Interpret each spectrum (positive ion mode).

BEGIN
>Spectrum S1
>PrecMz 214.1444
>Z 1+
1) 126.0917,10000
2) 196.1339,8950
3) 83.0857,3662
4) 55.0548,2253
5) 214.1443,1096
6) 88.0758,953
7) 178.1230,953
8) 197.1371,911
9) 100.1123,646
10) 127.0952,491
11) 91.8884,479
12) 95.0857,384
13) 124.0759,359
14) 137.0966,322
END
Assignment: Fragment formulas: 196.1339 C11H18NO2+, 126.0917 C7H12NO+. The ion is C11H20NO3+. (p = 1.00). Retention time: 163 s.

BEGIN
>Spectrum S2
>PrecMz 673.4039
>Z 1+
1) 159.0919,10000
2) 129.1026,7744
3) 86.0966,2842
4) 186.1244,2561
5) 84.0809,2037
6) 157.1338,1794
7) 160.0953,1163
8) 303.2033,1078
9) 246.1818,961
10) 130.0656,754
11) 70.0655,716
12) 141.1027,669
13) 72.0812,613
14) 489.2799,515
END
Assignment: Ion C33H53N8O7+, likely [M+H]+ of C33H52N8O7; structure open. Class: Polypeptides. (p = 0.99). Retention time: 164 s.

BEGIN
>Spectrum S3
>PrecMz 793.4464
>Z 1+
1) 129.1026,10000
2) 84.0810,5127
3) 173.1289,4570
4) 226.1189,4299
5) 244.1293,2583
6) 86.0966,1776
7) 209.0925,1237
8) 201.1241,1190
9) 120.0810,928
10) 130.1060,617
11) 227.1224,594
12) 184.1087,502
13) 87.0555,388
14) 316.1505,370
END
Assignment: Ion C37H61N8O11+, likely [M+H]+ of C37H60N8O11; structure open. (p = 0.95). Retention time: 166 s.

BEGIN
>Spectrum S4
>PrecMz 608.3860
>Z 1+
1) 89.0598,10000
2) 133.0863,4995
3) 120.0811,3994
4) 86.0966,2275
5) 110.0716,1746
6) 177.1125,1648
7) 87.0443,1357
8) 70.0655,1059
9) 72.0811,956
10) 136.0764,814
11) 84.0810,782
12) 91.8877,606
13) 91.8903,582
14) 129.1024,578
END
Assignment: The ion is C26H58NO14+. Class: Organooxygen compounds. (p = 1.00). Retention time: 168 s.

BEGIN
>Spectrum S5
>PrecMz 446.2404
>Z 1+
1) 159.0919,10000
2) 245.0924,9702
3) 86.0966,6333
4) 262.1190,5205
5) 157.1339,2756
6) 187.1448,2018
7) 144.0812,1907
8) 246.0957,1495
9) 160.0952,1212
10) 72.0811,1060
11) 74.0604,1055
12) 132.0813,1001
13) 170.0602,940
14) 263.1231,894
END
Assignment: Ion C22H32N5O5+, likely [M+H]+ of C22H31N5O5; structure open. Class: Polypeptides. (p = 0.98). Retention time: 168 s.
Chance of each structure for C22H31N5O5 [M+H]+: CC(C)CC(NC(=O)C(C)N)C(=O)NC(Cc1c[nH]c2ccccc12)C(=O)NCC(=O)O (in silico), p=0.07; CCC(C)C(NC(=O)C(C)N)C(=O)NC(Cc1c[nH]c2ccccc12)C(=O)NCC(=O)O (in silico), p=0.03; other, p=0.90

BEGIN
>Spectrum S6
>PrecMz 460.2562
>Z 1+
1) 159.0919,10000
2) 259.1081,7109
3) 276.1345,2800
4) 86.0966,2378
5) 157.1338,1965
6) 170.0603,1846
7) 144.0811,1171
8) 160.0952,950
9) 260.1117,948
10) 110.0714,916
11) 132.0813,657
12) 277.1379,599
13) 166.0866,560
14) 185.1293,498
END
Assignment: Ion C23H34N5O5+, likely [M+H]+ of C23H33N5O5; structure open. Class: Polypeptides. (p = 0.98). Retention time: 179 s.
Chance of each structure for C23H33N5O5 [M+H]+: CCC(C)C(NC(=O)C(C)N)C(=O)NC(Cc1c[nH]c2ccccc12)C(=O)NC(C)C(=O)O (in silico), p=0.05; CC(C)CC(NC(=O)C(C)N)C(=O)NC(Cc1c[nH]c2ccccc12)C(=O)NC(C)C(=O)O (in silico), p=0.05; other, p=0.90

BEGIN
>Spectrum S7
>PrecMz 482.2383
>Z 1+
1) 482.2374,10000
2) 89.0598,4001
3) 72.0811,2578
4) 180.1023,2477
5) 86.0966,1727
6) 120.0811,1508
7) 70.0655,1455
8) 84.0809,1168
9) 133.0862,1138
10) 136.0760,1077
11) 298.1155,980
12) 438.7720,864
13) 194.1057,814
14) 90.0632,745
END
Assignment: Ion C23H33N5NaO5+, likely [M+Na]+ of C23H33N5O5; structure open. Another ion of the same compound would help confirm this. (p = 0.92). Retention time: 179 s.

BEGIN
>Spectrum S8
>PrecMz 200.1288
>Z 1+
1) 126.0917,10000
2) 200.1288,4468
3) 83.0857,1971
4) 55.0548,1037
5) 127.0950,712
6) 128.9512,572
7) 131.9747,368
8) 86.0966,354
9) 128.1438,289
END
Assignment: Peaks explained: 126.0917 C7H12NO+, 83.0857 C6H11+, 55.0548 C4H7+. Ion C10H18NO3+, likely [M+H]+ of C10H17NO3; structure open. (p = 0.95). Retention time: 185 s.

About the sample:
Species: Homo sapiens
Acquired on: Q Exactive
Preparation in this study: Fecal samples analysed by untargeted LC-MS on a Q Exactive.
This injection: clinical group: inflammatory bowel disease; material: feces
Data set: IBD Stool Samples Metabolomics
